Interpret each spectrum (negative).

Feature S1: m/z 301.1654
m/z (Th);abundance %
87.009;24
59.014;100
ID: The ion is C15H25O6-. RT 1.4 min. Collision energy 30.
Peak assignments: 59.014 C2H3O2- | 87.009 C3H3O3-

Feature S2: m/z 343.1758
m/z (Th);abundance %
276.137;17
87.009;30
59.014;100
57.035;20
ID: The ion is C17H27O7-. RT 1.5 min. Collision energy 30.
Peak assignments: 57.035 C3H5O- | 59.014 C2H3O2- | 87.009 C3H3O3- | 276.137 C16H20O4-•

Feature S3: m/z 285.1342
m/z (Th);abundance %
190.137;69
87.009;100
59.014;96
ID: The ion is C14H21O6-. RT 1.5 min. Collision energy 30.
Peak assignments: 59.014 C2H3O2- | 87.009 C3H3O3- | 190.137 C13H18O-•

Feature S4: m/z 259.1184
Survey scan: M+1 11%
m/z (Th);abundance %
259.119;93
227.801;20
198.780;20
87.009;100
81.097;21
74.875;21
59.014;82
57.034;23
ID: The ion is C12H19O6-. RT 1.5 min. Collision energy 30.
Peak assignments: 57.034 C3H5O- | 59.014 C2H3O2- | 87.009 C3H3O3- | 259.119 precursor

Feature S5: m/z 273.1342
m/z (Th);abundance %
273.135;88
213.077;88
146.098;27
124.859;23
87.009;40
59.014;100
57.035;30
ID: The ion is C13H21O6-. RT 1.6 min. Collision energy 30.
Peak assignments: 57.035 C3H5O- | 59.014 C2H3O2- | 87.009 C3H3O3- | 213.077 C10H13O5- (loss of C3H8O) | 273.135 precursor

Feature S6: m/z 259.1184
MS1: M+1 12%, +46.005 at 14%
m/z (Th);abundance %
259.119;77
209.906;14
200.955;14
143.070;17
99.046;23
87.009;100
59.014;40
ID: The ion is C12H19O6-. RT 1.6 min. Collision energy 30.
Peak assignments: 59.014 C2H3O2- | 87.009 C3H3O3- | 99.046 C5H7O2- | 143.070 C7H11O3- | 259.119 precursor

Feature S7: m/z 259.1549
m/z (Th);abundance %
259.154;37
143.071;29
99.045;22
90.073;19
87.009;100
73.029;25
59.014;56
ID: The ion is C13H23O5-. RT 1.5 min. Collision energy 30.
Peak assignments: 59.014 C2H3O2- | 73.029 C3H5O2- | 87.009 C3H3O3- | 99.045 C5H7O2- | 143.071 C7H11O3- | 259.154 precursor

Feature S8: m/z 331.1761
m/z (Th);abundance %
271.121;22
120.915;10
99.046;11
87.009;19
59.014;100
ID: The ion is C16H27O7-. RT 1.6 min. Collision energy 30.
Peak assignments: 59.014 C2H3O2- | 87.009 C3H3O3- | 99.046 C5H7O2-

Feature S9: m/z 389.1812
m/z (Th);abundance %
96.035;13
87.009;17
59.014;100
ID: The ion is C18H29O9-. RT 1.6 min. Collision energy 30.
Peak assignments: 59.014 C2H3O2- | 87.009 C3H3O3-

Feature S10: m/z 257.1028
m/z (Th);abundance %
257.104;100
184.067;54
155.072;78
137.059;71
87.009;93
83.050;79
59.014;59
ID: The ion is C12H17O6-. RT 1.5 min. Collision energy 30.
Peak assignments: 59.014 C2H3O2- | 83.050 C5H7O- | 87.009 C3H3O3- | 155.072 C8H11O3- | 257.104 precursor

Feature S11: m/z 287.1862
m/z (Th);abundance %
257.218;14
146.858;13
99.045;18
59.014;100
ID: The ion is C15H27O5-. RT 1.5 min. Collision energy 30.
Peak assignments: 59.014 C2H3O2- | 99.045 C5H7O2-

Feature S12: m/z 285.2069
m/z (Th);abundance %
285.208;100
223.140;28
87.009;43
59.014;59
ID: The ion is C16H29O4-. RT 1.5 min. Collision energy 30.
Peak assignments: 59.014 C2H3O2- | 87.009 C3H3O3- | 285.208 precursor

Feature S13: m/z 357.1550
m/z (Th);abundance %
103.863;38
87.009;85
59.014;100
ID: The ion is C17H25O8-. RT 1.5 min. Collision energy 30.
Peak assignments: 59.014 C2H3O2- | 87.009 C3H3O3-

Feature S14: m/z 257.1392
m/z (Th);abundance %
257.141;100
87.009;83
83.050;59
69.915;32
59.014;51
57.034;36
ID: The ion is C13H21O5-. RT 1.6 min. Collision energy 30.
Peak assignments: 57.034 C3H5O- | 59.014 C2H3O2- | 83.050 C5H7O- | 87.009 C3H3O3- | 257.141 precursor

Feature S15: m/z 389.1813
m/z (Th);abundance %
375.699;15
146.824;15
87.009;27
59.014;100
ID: The ion is C18H29O9-. RT 1.5 min. Collision energy 30.
Peak assignments: 59.014 C2H3O2- | 87.009 C3H3O3-

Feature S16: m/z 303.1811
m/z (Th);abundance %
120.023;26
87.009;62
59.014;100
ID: The ion is C15H27O6-. RT 1.6 min. Collision energy 30.
Peak assignments: 59.014 C2H3O2- | 87.009 C3H3O3-

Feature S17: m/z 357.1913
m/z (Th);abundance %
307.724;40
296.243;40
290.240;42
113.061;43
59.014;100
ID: The ion is C18H29O7-. RT 1.4 min. Collision energy 30.
Peak assignments: 59.014 C2H3O2- | 113.061 C6H9O2-

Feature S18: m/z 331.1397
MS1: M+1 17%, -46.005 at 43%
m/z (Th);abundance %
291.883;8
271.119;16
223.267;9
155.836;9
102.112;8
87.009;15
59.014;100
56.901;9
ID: The ion is C15H23O8-. RT 1.5 min. Collision energy 30.
Peak assignments: 59.014 C2H3O2- | 87.009 C3H3O3- | 271.119 C13H19O6- (loss of C2H4O2)

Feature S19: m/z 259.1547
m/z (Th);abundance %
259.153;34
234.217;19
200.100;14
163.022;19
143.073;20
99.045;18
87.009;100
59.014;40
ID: The ion is C13H23O5-. RT 1.4 min. Collision energy 30.
Peak assignments: 59.014 C2H3O2- | 87.009 C3H3O3- | 99.045 C5H7O2- | 259.153 precursor

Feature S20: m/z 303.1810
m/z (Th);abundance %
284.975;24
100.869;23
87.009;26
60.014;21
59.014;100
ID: The ion is C15H27O6-. RT 1.5 min. Collision energy 30.
Peak assignments: 59.014 C2H3O2- | 87.009 C3H3O3-

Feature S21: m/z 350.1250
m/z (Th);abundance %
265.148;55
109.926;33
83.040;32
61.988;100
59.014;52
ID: Unknown. RT 1.4 min. Collision energy 30.

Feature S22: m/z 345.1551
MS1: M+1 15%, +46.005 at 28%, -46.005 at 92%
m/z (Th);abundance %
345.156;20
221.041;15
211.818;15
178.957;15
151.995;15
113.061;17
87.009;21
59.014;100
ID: The ion is C16H25O8-. RT 1.5 min. Collision energy 30.
Peak assignments: 59.014 C2H3O2- | 87.009 C3H3O3- | 113.061 C6H9O2- | 345.156 precursor

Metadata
Species: Caenorhabditis elegans
Instrument: Thermo Orbitrap ID-X Tribrid
Study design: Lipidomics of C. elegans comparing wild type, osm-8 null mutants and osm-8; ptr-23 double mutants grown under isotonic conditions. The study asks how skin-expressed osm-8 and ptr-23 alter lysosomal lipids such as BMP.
Sample metadata: time: day 1 adult; method: negative mode lipidomics, C18; material: whole worms (day 1 adults); genotype: wild type; medium: NGM plates with OP50, 51 mM NaCl
Data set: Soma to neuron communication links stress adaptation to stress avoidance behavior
